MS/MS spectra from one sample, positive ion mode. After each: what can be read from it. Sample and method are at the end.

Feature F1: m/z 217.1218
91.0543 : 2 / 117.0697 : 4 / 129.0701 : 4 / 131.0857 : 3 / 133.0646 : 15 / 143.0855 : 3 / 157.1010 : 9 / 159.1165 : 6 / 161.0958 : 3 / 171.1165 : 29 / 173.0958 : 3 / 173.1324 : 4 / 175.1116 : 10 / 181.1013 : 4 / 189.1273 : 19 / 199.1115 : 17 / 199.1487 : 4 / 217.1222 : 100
Ion formula C14H17O2+; adduct and structure open. Confidence 1.00. tR 11.4 min.
Fragment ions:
  91.0543 C7H7+
  117.0697 C9H9+
  129.0701 C10H9+ (C4H8O2 lost)
  131.0857 C10H11+ (C4H6O2 lost)
  133.0646 C9H9O+ (C5H8O lost)
  143.0855 C11H11+ (C3H6O2 lost)
  157.1010 C12H13+ (C2H4O2 lost)
  159.1165 C12H15+ (C2H2O2 lost)
  161.0958 C11H13O+ (C3H4O lost)
  171.1165 C13H15+ (CH2O2 lost)
  173.0958 C12H13O+ (C2H4O lost)
  173.1324 C13H17+ (CO2 lost)
  175.1116 C12H15O+ (C2H2O lost)
  181.1013 C14H13+ (2 H2O lost)
  189.1273 C13H17O+ (CO lost)
  199.1115 C14H15O+ (H2O lost)
  217.1222 C14H17O2+ (precursor)

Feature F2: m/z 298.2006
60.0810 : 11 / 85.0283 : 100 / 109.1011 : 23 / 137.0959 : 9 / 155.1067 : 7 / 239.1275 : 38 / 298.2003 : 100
Lipid: CAR 9:2 (C16H27NO4, [M+H]+). The chain is known only by its carbons and double bonds. tR 11.4 min.
Fragment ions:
  60.0810 C3H10N+
  85.0283 C4H5O2+
  109.1011 C8H13+
  137.0959 C9H13O+
  155.1067 C9H15O2+
  239.1275 C13H19O4+ (C3H9N lost)
  298.2003 C16H28NO4+ (precursor)

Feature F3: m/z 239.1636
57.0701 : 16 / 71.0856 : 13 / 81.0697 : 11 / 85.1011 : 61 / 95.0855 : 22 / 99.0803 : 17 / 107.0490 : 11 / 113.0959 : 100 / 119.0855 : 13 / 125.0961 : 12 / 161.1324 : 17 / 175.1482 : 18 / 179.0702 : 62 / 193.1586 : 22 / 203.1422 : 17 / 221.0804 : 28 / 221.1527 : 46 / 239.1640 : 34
Ion formula C14H23O3+; adduct and structure open. Confidence 1.00. tR 11.5 min.
Fragment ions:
  57.0701 C4H9+
  71.0856 C5H11+
  81.0697 C6H9+
  85.1011 C6H13+
  95.0855 C7H11+
  99.0803 C6H11O+
  107.0490 C7H7O+
  113.0959 C7H13O+
  119.0855 C9H11+
  125.0961 C8H13O+
  161.1324 C12H17+ (C2H6O3 lost)
  175.1482 C13H19+ (CH2O2 + H2O lost)
  193.1586 C13H21O+ (CH2O2 lost)
  203.1422 C14H19O+ (2 H2O lost)
  221.1527 C14H21O2+ (H2O lost)
  239.1640 C14H23O3+ (precursor)

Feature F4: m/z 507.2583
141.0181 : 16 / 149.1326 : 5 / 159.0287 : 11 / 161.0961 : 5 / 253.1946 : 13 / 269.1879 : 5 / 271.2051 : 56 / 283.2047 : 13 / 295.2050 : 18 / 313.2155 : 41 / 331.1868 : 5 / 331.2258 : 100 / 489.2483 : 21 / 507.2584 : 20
Ion formula C27H39O9+; adduct and structure open. Likely class: Steroids and steroid derivatives. Confidence 0.93. tR 11.5 min.
Fragment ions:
  141.0181 C6H5O4+
  149.1326 C11H17+
  159.0287 C6H7O5+
  161.0961 C11H13O+
  253.1946 C19H25+
  271.2051 C19H27O+
  283.2047 C20H27O+
  295.2050 C21H27O+
  313.2155 C21H29O2+
  331.2258 C21H31O3+
  489.2483 C27H37O8+ (H2O lost)
  507.2584 C27H39O9+ (precursor)

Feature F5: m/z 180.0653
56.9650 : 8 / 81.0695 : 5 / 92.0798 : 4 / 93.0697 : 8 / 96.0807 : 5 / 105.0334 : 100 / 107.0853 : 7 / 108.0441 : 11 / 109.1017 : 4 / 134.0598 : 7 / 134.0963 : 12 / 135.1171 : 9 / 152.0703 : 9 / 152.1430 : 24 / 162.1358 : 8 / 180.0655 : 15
Likely formula C9H9NO3 ([M+H]+, ion C9H10NO3+). Confidence 0.94. tR 11.5 min.
Candidates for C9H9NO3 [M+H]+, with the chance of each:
  0.39 Hippuric acid, O=C(O)CNC(=O)c1ccccc1
  0.09 O=C(O)CNC=C1C=CC=CC1=O
  0.52 none of these
Fragment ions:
  81.0695 C6H9+ (C3HNO3 lost)
  93.0697 C7H9+ (C2HNO3 lost)
  96.0807 C6H10N+ (C3O3 lost)
  105.0334 C7H5O+ (C2H5NO2 lost)
  108.0441 C6H6NO+ (C3H4O2 lost)
  134.0598 C8H8NO+ (CH2O2 lost)
  152.0703 C8H10NO2+ (CO lost)
  180.0655 C9H10NO3+ (precursor)

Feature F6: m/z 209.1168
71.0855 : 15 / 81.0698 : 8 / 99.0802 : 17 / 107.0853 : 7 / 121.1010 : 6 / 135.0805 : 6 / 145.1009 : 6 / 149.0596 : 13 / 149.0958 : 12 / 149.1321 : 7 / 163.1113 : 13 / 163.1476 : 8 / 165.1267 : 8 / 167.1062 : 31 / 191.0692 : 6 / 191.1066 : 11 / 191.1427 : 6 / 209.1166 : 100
Ion formula C12H17O3+; adduct and structure open. Confidence 0.98. tR 11.5 min.
Fragment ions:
  71.0855 C5H11+
  81.0698 C6H9+
  99.0802 C6H11O+
  107.0853 C8H11+
  121.1010 C9H13+ (C3H4O3 lost)
  135.0805 C9H11O+ (C3H6O2 lost)
  145.1009 C11H13+ (CH2O2 + H2O lost)
  149.0596 C9H9O2+ (C3H8O lost)
  149.0958 C10H13O+ (C2H4O2 lost)
  163.1113 C11H15O+ (CH2O2 lost)
  165.1267 C11H17O+ (CO2 lost)
  167.1062 C10H15O2+ (C2H2O lost)
  191.1066 C12H15O2+ (H2O lost)
  209.1166 C12H17O3+ (precursor)

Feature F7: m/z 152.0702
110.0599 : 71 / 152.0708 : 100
Ion formula C8H10NO2+; adduct and structure open. Confidence 1.00. tR 11.5 min.
Fragment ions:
  110.0599 C6H8NO+ (C2H2O lost)
  152.0708 C8H10NO2+ (precursor)

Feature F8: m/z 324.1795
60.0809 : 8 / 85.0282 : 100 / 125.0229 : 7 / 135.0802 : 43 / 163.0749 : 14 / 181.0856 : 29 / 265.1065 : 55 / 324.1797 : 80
Ion formula C17H26NO5+; adduct and structure open. Confidence 0.94. tR 11.5 min.
Fragment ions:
  60.0809 C3H10N+
  85.0282 C4H5O2+
  125.0229 C6H5O3+
  135.0802 C9H11O+
  163.0749 C10H11O2+
  181.0856 C10H13O3+
  265.1065 C14H17O5+ (C3H9N lost)
  324.1797 C17H26NO5+ (precursor)

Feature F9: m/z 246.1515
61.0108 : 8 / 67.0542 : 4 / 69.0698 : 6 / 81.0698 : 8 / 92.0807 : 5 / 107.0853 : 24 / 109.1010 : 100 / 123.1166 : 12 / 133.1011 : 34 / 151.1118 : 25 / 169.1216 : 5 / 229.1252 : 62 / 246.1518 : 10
Ion formula C12H24NO2S+; adduct and structure open. Confidence 0.97. tR 11.5 min.
Fragment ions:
  61.0108 C2H5S+
  67.0542 C5H7+
  69.0698 C5H9+
  81.0698 C6H9+
  107.0853 C8H11+
  109.1010 C8H13+
  123.1166 C9H15+
  133.1011 C10H13+
  151.1118 C10H15O+ (C2H9NOS lost)
  169.1216 C10H17O2+ (C2H7NS lost)
  229.1252 C12H21O2S+ (NH3 lost)
  246.1518 C12H24NO2S+ (precursor)

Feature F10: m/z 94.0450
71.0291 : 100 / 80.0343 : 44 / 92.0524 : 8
No annotation. tR 11.5 min.

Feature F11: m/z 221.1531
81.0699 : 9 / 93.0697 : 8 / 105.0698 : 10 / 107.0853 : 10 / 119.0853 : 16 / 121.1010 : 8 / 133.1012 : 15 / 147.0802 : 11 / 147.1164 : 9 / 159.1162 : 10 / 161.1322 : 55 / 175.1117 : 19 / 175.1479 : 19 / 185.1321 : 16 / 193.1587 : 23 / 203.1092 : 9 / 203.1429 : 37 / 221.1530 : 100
Likely formula C14H20O2 ([M+H]+, ion C14H21O2+). Confidence 0.83. tR 11.6 min.
Fragment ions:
  81.0699 C6H9+
  93.0697 C7H9+
  105.0698 C8H9+
  107.0853 C8H11+
  119.0853 C9H11+
  121.1010 C9H13+
  133.1012 C10H13+ (C4H8O2 lost)
  147.0802 C10H11O+ (C4H10O lost)
  147.1164 C11H15+ (C3H6O2 lost)
  159.1162 C12H15+ (C2H6O2 lost)
  161.1322 C12H17+ (C2H4O2 lost)
  175.1117 C12H15O+ (C2H6O lost)
  175.1479 C13H19+ (CH2O2 lost)
  185.1321 C14H17+ (2 H2O lost)
  193.1587 C13H21O+ (CO lost)
  203.1429 C14H19O+ (H2O lost)
  221.1530 C14H21O2+ (precursor)

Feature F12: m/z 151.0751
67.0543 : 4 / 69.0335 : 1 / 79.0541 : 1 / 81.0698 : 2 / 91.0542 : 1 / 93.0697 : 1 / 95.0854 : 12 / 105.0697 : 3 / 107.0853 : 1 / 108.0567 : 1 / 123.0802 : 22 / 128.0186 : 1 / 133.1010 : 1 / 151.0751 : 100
Ion formula C9H11O2+; adduct and structure open. Confidence 1.00. tR 11.6 min.
Fragment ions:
  67.0543 C5H7+ (C4H4O2 lost)
  69.0335 C4H5O+ (C5H6O lost)
  79.0541 C6H7+ (C3H4O2 lost)
  81.0698 C6H9+ (C3H2O2 lost)
  91.0542 C7H7+ (C2H4O2 lost)
  93.0697 C7H9+ (C2H2O2 lost)
  95.0854 C7H11+ (C2O2 lost)
  105.0697 C8H9+ (CH2O2 lost)
  107.0853 C8H11+ (CO2 lost)
  123.0802 C8H11O+ (CO lost)
  151.0751 C9H11O2+ (precursor)

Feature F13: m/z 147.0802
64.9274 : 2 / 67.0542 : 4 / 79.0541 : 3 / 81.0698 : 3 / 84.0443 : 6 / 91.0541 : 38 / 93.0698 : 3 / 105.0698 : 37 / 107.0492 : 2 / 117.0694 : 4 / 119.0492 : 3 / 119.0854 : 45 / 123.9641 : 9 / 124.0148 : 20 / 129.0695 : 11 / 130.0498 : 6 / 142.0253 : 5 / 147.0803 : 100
Ion formula C10H11O+; adduct and structure open. Confidence 1.00. tR 11.6 min.
Fragment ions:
  67.0542 C5H7+ (C5H4O lost)
  79.0541 C6H7+ (C4H4O lost)
  81.0698 C6H9+ (C4H2O lost)
  91.0541 C7H7+ (C3H4O lost)
  93.0698 C7H9+ (C3H2O lost)
  105.0698 C8H9+ (C2H2O lost)
  107.0492 C7H7O+ (C3H4 lost)
  117.0694 C9H9+ (CH2O lost)
  119.0492 C8H7O+ (C2H4 lost)
  119.0854 C9H11+ (CO lost)
  129.0695 C10H9+ (H2O lost)
  147.0803 C10H11O+ (precursor)

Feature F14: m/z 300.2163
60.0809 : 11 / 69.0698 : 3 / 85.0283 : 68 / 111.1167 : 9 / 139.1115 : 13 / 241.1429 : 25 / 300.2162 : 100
acylcarnitine; CAR 9:1; C16H29NO4; [M+H]+. tR 11.6 min.
Fragment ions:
  60.0809 C3H10N+
  69.0698 C5H9+
  85.0283 C4H5O2+
  111.1167 C8H15+
  139.1115 C9H15O+
  241.1429 C13H21O4+ (C3H9N lost)
  300.2162 C16H30NO4+ (precursor)

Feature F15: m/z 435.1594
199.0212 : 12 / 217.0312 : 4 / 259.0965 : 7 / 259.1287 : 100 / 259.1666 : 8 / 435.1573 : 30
Not annotated. tR 11.6 min.

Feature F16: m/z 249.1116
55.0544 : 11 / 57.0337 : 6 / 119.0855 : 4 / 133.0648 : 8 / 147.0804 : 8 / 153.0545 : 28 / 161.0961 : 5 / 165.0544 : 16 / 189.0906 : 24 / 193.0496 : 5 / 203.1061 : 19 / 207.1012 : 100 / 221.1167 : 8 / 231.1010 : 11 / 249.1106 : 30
Ion formula C14H17O4+; adduct and structure open. Confidence 1.00. tR 11.6 min.
Fragment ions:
  55.0544 C4H7+
  57.0337 C3H5O+
  119.0855 C9H11+
  133.0648 C9H9O+
  147.0804 C10H11O+
  153.0545 C8H9O3+ (C6H8O lost)
  161.0961 C11H13O+ (C3H4O3 lost)
  165.0544 C9H9O3+ (C5H8O lost)
  189.0906 C12H13O2+ (C2H4O2 lost)
  193.0496 C10H9O4+ (C4H8 lost)
  203.1061 C13H15O2+ (CH2O2 lost)
  207.1012 C12H15O3+ (C2H2O lost)
  221.1167 C13H17O3+ (CO lost)
  231.1010 C14H15O3+ (H2O lost)
  249.1106 C14H17O4+ (precursor)

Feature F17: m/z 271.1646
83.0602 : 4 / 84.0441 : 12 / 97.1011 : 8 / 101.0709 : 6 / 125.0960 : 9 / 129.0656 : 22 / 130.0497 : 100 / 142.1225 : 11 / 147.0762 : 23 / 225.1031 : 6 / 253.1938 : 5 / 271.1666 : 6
Likely formula C13H22N2O4 ([M+H]+, ion C13H23N2O4+). Likely class: Carboxylic acids and derivatives. Confidence 0.91. tR 11.6 min.
Fragment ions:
  83.0602 C4H7N2+
  84.0441 C4H6NO+
  97.1011 C7H13+
  101.0709 C4H9N2O+
  125.0960 C8H13O+
  129.0656 C5H9N2O2+
  130.0497 C5H8NO3+
  142.1225 C8H16NO+
  147.0762 C5H11N2O3+
  271.1666 C13H23N2O4+ (precursor)

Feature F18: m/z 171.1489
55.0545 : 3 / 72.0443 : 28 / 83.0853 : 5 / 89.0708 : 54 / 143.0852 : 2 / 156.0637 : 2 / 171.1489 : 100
Likely formula C9H18N2O ([M+H]+, ion C9H19N2O+). Confidence 0.92. tR 11.6 min.
Candidates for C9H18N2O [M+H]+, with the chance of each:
  0.37 3-Cyclohexyl-1,1-dimethylurea, CN(C)C(=O)NC1CCCCC1
  0.63 none of these
Fragment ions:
  55.0545 C4H7+
  72.0443 C3H6NO+ (C6H13N lost)
  83.0853 C6H11+ (C3H8N2O lost)
  89.0708 C3H9N2O+ (C6H10 lost)
  171.1489 C9H19N2O+ (precursor)

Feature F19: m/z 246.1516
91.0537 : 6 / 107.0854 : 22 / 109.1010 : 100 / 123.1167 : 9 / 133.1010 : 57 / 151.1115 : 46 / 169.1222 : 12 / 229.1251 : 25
Ion formula C12H24NO2S+; adduct and structure open. Confidence 0.97. tR 11.7 min.
Fragment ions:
  91.0537 C7H7+
  107.0854 C8H11+
  109.1010 C8H13+
  123.1167 C9H15+
  133.1010 C10H13+
  151.1115 C10H15O+ (C2H9NOS lost)
  169.1222 C10H17O2+ (C2H7NS lost)
  229.1251 C12H21O2S+ (NH3 lost)

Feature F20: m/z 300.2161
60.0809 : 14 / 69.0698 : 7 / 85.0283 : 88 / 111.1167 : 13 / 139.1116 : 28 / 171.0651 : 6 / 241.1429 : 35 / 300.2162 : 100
acylcarnitine; CAR 9:1; C16H29NO4; [M+H]+. Double-bond position and branching are not determined. tR 11.7 min.
Fragment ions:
  60.0809 C3H10N+
  69.0698 C5H9+
  85.0283 C4H5O2+
  111.1167 C8H15+
  139.1116 C9H15O+
  171.0651 C8H11O4+
  241.1429 C13H21O4+ (C3H9N lost)
  300.2162 C16H30NO4+ (precursor)

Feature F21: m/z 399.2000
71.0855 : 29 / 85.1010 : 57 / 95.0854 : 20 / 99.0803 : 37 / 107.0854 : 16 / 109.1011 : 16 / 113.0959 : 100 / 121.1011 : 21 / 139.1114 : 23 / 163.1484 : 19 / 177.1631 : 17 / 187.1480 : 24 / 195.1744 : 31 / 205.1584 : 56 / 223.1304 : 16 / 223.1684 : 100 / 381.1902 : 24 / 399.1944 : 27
Ion formula C20H31O8+; adduct and structure open. Confidence 0.93. tR 11.7 min.
Fragment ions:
  71.0855 C5H11+
  85.1010 C6H13+
  95.0854 C7H11+
  99.0803 C6H11O+
  107.0854 C8H11+
  109.1011 C8H13+
  113.0959 C7H13O+
  121.1011 C9H13+
  139.1114 C9H15O+
  163.1484 C12H19+
  177.1631 C13H21+
  187.1480 C14H19+
  195.1744 C13H23O+
  205.1584 C14H21O+
  223.1684 C14H23O2+
  381.1902 C20H29O7+ (H2O lost)

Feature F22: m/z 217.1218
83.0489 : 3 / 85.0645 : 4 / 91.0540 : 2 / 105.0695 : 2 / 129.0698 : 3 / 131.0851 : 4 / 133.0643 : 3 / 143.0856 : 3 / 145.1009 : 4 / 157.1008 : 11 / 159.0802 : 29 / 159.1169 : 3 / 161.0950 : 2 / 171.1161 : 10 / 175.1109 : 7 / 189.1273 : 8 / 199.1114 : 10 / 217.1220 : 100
Ion formula C14H17O2+; adduct and structure open. Confidence 1.00. tR 11.7 min.
Fragment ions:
  83.0489 C5H7O+
  85.0645 C5H9O+
  91.0540 C7H7+
  105.0695 C8H9+
  129.0698 C10H9+ (C4H8O2 lost)
  131.0851 C10H11+ (C4H6O2 lost)
  133.0643 C9H9O+ (C5H8O lost)
  143.0856 C11H11+ (C3H6O2 lost)
  145.1009 C11H13+ (C3H4O2 lost)
  157.1008 C12H13+ (C2H4O2 lost)
  159.0802 C11H11O+ (C3H6O lost)
  159.1169 C12H15+ (C2H2O2 lost)
  161.0950 C11H13O+ (C3H4O lost)
  171.1161 C13H15+ (CH2O2 lost)
  175.1109 C12H15O+ (C2H2O lost)
  189.1273 C13H17O+ (CO lost)
  199.1114 C14H15O+ (H2O lost)
  217.1220 C14H17O2+ (precursor)

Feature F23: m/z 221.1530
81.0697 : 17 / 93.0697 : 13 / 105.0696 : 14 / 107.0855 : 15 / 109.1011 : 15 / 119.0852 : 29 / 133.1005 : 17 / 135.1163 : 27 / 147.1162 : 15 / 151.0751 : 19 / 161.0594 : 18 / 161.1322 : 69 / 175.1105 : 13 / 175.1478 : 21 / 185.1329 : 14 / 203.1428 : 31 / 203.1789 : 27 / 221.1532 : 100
Ion formula C14H21O2+; adduct and structure open. Confidence 1.00. tR 11.7 min.
Fragment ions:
  81.0697 C6H9+
  93.0697 C7H9+
  105.0696 C8H9+
  107.0855 C8H11+
  109.1011 C8H13+
  119.0852 C9H11+
  133.1005 C10H13+ (C4H8O2 lost)
  135.1163 C10H15+ (C4H6O2 lost)
  147.1162 C11H15+ (C3H6O2 lost)
  151.0751 C9H11O2+ (C5H10 lost)
  161.1322 C12H17+ (C2H4O2 lost)
  175.1105 C12H15O+ (C2H6O lost)
  175.1478 C13H19+ (CH2O2 lost)
  185.1329 C14H17+ (2 H2O lost)
  203.1428 C14H19O+ (H2O lost)
  221.1532 C14H21O2+ (precursor)

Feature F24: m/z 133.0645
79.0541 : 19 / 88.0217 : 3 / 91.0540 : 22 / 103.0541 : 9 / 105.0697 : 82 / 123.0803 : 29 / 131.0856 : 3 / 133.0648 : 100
Ion formula C9H9O+; adduct and structure open. Likely class: Benzene and substituted derivatives. Confidence 1.00. tR 11.7 min.
Fragment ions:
  79.0541 C6H7+ (C3H2O lost)
  91.0540 C7H7+ (C2H2O lost)
  103.0541 C8H7+ (CH2O lost)
  105.0697 C8H9+ (CO lost)
  133.0648 C9H9O+ (precursor)

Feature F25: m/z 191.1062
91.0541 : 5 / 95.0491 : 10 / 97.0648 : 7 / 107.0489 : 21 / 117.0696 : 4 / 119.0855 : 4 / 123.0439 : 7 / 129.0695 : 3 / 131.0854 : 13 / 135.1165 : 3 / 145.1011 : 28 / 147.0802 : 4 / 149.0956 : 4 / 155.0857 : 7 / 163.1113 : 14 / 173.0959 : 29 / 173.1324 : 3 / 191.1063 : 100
Ion formula C12H15O2+; adduct and structure open. Confidence 1.00. tR 11.8 min.
Fragment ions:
  91.0541 C7H7+
  95.0491 C6H7O+ (C6H8O lost)
  97.0648 C6H9O+ (C6H6O lost)
  107.0489 C7H7O+ (C5H8O lost)
  117.0696 C9H9+ (C3H6O2 lost)
  119.0855 C9H11+ (C3H4O2 lost)
  123.0439 C7H7O2+ (C5H8 lost)
  129.0695 C10H9+ (C2H6O2 lost)
  131.0854 C10H11+ (C2H4O2 lost)
  135.1165 C10H15+ (C2O2 lost)
  145.1011 C11H13+ (CH2O2 lost)
  147.0802 C10H11O+ (C2H4O lost)
  149.0956 C10H13O+ (C2H2O lost)
  155.0857 C12H11+ (2 H2O lost)
  163.1113 C11H15O+ (CO lost)
  173.0959 C12H13O+ (H2O lost)
  191.1063 C12H15O2+ (precursor)

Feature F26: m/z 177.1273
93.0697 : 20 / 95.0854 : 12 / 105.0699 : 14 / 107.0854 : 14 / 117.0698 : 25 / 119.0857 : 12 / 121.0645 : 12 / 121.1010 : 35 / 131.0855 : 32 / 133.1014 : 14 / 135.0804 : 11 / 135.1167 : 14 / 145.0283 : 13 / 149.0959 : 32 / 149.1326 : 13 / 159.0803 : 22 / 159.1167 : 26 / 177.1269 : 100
Ion formula C12H17O+; adduct and structure open. Confidence 1.00. tR 11.8 min.
Fragment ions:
  93.0697 C7H9+ (C5H8O lost)
  95.0854 C7H11+ (C5H6O lost)
  105.0699 C8H9+ (C4H8O lost)
  107.0854 C8H11+ (C4H6O lost)
  117.0698 C9H9+ (C3H8O lost)
  119.0857 C9H11+ (C3H6O lost)
  121.0645 C8H9O+ (C4H8 lost)
  121.1010 C9H13+ (C3H4O lost)
  131.0855 C10H11+ (C2H6O lost)
  133.1014 C10H13+ (C2H4O lost)
  135.0804 C9H11O+ (C3H6 lost)
  135.1167 C10H15+ (C2H2O lost)
  149.0959 C10H13O+ (C2H4 lost)
  149.1326 C11H17+ (CO lost)
  159.1167 C12H15+ (H2O lost)
  177.1269 C12H17O+ (precursor)

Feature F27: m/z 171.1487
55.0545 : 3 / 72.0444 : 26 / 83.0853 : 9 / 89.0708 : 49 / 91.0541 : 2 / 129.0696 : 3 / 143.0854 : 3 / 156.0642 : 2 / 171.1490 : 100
Likely formula C9H18N2O ([M+H]+, ion C9H19N2O+). Confidence 0.91. tR 11.8 min.
Candidates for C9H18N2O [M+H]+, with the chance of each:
  0.37 3-Cyclohexyl-1,1-dimethylurea, CN(C)C(=O)NC1CCCCC1
  0.63 none of these
Fragment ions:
  55.0545 C4H7+
  72.0444 C3H6NO+ (C6H13N lost)
  83.0853 C6H11+ (C3H8N2O lost)
  89.0708 C3H9N2O+ (C6H10 lost)
  91.0541 C7H7+ (C2H12N2O lost)
  171.1490 C9H19N2O+ (precursor)

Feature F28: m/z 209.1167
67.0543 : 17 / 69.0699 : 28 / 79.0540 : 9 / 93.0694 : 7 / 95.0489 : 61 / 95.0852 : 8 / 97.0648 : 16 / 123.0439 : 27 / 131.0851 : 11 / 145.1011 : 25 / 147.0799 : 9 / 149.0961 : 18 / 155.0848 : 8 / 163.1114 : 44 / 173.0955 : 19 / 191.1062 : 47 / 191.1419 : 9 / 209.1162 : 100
Ion formula C12H17O3+; adduct and structure open. Confidence 1.00. tR 11.8 min.
Fragment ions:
  67.0543 C5H7+
  69.0699 C5H9+
  79.0540 C6H7+
  93.0694 C7H9+
  95.0489 C6H7O+
  95.0852 C7H11+
  97.0648 C6H9O+
  123.0439 C7H7O2+ (C5H10O lost)
  131.0851 C10H11+ (C2H6O3 lost)
  145.1011 C11H13+ (CH2O2 + H2O lost)
  147.0799 C10H11O+ (C2H6O2 lost)
  149.0961 C10H13O+ (C2H4O2 lost)
  155.0848 C12H11+ (3 H2O lost)
  163.1114 C11H15O+ (CH2O2 lost)
  173.0955 C12H13O+ (2 H2O lost)
  191.1062 C12H15O2+ (H2O lost)
  209.1162 C12H17O3+ (precursor)

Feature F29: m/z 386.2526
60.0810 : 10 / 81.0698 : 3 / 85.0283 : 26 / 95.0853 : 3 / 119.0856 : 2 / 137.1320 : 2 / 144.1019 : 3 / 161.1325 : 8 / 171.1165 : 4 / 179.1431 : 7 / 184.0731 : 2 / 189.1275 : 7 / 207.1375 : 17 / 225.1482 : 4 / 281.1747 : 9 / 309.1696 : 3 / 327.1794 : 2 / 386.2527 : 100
Level 3: CAR 13:2;O2 | C20H35NO6 | [M+H]+. Only the carbons, unsaturation and extra oxygens of the chain are known. tR 11.8 min.
Fragment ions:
  60.0810 C3H10N+
  81.0698 C6H9+
  85.0283 C4H5O2+
  95.0853 C7H11+
  119.0856 C9H11+
  137.1320 C10H17+
  144.1019 C7H14NO2+
  161.1325 C12H17+
  171.1165 C13H15+
  179.1431 C12H19O+
  189.1275 C13H17O+
  207.1375 C13H19O2+
  225.1482 C13H21O3+
  281.1747 C16H25O4+
  309.1696 C17H25O5+ (C3H11NO lost)
  327.1794 C17H27O6+ (C3H9N lost)
  386.2527 C20H36NO6+ (precursor)

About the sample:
Species: Homo sapiens
Sample metadata: material: urine; treatment: nonsmokers; method: LC-MS/MS positive, data-dependent MS2 setting IE2
Study: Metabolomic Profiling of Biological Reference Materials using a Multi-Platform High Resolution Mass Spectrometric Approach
Tags: Metabolomics, Biofluid
